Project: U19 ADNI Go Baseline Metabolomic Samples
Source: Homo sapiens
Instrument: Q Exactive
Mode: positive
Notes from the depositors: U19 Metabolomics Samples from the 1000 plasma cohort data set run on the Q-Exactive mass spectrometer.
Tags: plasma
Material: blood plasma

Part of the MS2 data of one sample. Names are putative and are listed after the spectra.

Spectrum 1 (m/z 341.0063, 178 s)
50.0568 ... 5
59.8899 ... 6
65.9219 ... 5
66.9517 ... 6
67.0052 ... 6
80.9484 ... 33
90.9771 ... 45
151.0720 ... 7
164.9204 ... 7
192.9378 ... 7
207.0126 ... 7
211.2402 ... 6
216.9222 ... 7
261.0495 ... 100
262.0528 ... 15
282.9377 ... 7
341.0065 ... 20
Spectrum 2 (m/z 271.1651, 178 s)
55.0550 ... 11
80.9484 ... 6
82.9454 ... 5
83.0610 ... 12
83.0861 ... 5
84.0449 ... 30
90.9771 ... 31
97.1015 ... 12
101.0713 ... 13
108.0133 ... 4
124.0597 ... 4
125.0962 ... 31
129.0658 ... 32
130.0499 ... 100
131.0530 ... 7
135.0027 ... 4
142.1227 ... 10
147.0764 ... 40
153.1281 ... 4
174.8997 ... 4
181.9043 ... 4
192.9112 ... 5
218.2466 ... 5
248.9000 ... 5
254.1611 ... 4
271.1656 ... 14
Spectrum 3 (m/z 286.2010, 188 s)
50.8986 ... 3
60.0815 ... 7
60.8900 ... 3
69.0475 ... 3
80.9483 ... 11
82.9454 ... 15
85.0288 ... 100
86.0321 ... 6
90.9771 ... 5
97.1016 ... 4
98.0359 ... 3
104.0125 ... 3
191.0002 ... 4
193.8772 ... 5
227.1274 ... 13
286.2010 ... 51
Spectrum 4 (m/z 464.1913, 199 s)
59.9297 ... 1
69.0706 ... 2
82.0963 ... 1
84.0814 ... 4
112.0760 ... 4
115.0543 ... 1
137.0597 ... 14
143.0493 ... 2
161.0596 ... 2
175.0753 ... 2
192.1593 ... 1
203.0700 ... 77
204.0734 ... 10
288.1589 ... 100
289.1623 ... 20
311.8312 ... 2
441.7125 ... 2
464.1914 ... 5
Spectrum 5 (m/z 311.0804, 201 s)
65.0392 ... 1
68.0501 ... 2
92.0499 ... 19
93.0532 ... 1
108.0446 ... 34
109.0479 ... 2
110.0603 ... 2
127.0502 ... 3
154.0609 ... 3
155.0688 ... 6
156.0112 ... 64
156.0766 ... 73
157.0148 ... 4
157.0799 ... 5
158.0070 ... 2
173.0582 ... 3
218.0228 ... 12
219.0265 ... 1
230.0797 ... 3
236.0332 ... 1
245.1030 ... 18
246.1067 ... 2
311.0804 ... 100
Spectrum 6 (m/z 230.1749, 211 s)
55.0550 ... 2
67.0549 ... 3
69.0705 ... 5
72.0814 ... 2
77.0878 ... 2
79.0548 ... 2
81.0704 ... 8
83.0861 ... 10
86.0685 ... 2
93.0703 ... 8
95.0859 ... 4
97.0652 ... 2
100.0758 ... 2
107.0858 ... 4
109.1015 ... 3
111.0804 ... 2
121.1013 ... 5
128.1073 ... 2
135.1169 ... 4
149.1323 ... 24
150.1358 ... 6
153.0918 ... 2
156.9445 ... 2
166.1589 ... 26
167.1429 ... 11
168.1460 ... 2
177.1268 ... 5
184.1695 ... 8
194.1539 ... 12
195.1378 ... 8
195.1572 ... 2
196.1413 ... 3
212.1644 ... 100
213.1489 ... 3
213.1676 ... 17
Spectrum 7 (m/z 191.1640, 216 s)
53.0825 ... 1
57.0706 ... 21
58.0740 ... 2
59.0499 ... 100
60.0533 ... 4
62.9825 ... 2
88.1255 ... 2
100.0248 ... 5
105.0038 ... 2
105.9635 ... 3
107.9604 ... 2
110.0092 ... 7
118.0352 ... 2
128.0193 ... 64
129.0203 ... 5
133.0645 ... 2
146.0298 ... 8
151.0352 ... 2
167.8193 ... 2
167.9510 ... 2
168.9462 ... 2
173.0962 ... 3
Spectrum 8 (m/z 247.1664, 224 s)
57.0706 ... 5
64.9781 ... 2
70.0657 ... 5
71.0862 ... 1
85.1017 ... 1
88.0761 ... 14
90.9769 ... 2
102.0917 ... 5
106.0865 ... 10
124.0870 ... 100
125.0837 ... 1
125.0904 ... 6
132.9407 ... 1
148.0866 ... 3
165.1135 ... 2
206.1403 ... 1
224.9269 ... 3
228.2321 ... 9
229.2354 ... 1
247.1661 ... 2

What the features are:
1 (341.0063): Unknown.
2 (271.1651): C13H22N2O4, seen as [M+H]+: FA 8:1 amide of glutamine. Double-bond position and branching are not determined.
Annotated peaks: 271.1656: C13H23N2O4+ precursor; 147.0764: C5H11N2O3+ loss of C8H12O; 142.1227: C8H16NO+ loss of C5H7NO3; 130.0499: C5H8NO3+ loss of C8H15NO; 129.0658: C5H9N2O2+ loss of C8H14O2; 125.0962: C8H13O+ loss of C5H10N2O3; 101.0713: C4H9N2O+ loss of C9H14O3; 97.1015: C7H13+ loss of C6H10N2O4; 84.0449: C4H6NO+ loss of C9H17NO3; 83.0861: C6H11+ loss of C7H12N2O4; 83.0610: C4H7N2+ loss of C9H16O4; 55.0550: C4H7+
3 (286.2010): acylcarnitine; CAR 8:1; C15H27NO4; [M+H]+.
Annotated peaks: 286.2010: C15H28NO4+ precursor; 227.1274: C12H19O4+ loss of C3H9N; 97.1016: C7H13+ loss of C8H15NO4; 85.0288: C4H5O2+; 60.0815: C3H10N+
4 (464.1913): C23H30NO9+; most likely C23H29NO9 as [M+H]+. No structure assigned.
Ranked candidates for C23H29NO9 [M+H]+: COc1cc(C=CC=CC(=O)N2CCCCC2)ccc1OC1OC(C(=O)O)C(O)C(O)C1O (in silico) (0.21); COc1ccc(C=CC=CC(=O)N2CCCCC2)cc1OC1OC(C(=O)O)C(O)C(O)C1O (in silico) (0.03); other (0.76)
Annotated peaks: 464.1914: C23H30NO9+ precursor; 288.1589: C17H22NO3+ loss of C6H8O6; 203.0700: C12H11O3+; 137.0597: C8H9O2+
5 (311.0804): Putatively Sulfadimethoxine (C12H14N4O4S, [M+H]+): COc1cc(NS(=O)(=O)c2ccc(N)cc2)nc(OC)n1 The spectrum does not separate it from Sulfadoxine (COc1ncnc(NS(=O)(=O)c2ccc(N)cc2)c1OC).
Annotated peaks: 311.0804: C12H15N4O4S+ precursor; 245.1030: C12H13N4O2+ loss of H2O2S; 218.0228: C6H8N3O4S+ loss of C6H7N; 156.0766: C6H10N3O2+ loss of C6H5NO2S; 156.0112: C6H6NO2S+ loss of C6H9N3O2; 154.0609: C6H8N3O2+ loss of C6H7NO2S; 127.0502: C5H7N2O2+ loss of C7H8N2O2S; 110.0603: C6H8NO+; 108.0446: C6H6NO+; 92.0499: C6H6N+; 65.0392: C5H5+
6 (230.1749): C12H24NO3+; most likely C12H23NO3 as [M+H]+. No structure assigned. Confidence 0.97.
Ranked candidates for C12H23NO3 [M+H]+: 12-amino-12-oxododecanoic acid, NC(=O)CCCCCCCCCCC(=O)O (in silico) (0.21); other (0.79)
Annotated peaks: 212.1644: C12H22NO2+ loss of H2O; 195.1378: C12H19O2+ loss of H2O + NH3; 194.1539: C12H20NO+ loss of 2 H2O; 184.1695: C11H22NO+ loss of CH2O2; 177.1268: C12H17O+ loss of 2 H2O + NH3; 167.1429: C11H19O+ loss of CH5NO2; 166.1589: C11H20N+ loss of CH2O2 + H2O; 149.1323: C11H17+ loss of CH7NO3; 121.1013: C9H13+ loss of C3H11NO3; 93.0703: C7H9+ loss of C5H15NO3; 83.0861: C6H11+ loss of C6H13NO3; 81.0704: C6H9+ loss of C6H15NO3; 69.0705: C5H9+ loss of C7H15NO3
7 (191.1640): C10H23O3+; most likely C10H22O3 as [M+H]+. No structure assigned. Class: Organooxygen compounds.
Ranked candidates for C10H22O3 [M+H]+: 1-(1-butoxypropan-2-yloxy)propan-2-ol, CCCCOCC(C)OCC(C)O (0.27); 2-(2-butoxypropoxy)propan-1-ol, CCCCOC(C)COC(C)CO (0.05); 3-(3-butoxypropoxy)propan-1-ol, CCCCOCCCOCCCO (in silico) (0.03); 1-(2-butoxypropoxy)propan-2-ol, CCCCOC(C)COCC(C)O (0.03); other (0.62)
Annotated peaks: 59.0499: C3H7O+ loss of C7H16O2; 57.0706: C4H9+ loss of C6H14O3
8 (247.1664): Composition C12H19N6+; not identified further. Confidence 0.97.
Annotated peaks: 247.1661: C12H19N6+ precursor; 124.0870: C6H10N3+ loss of C6H9N3; 70.0657: C4H8N+ loss of C8H11N5; 57.0706: C4H9+ loss of C8H10N6
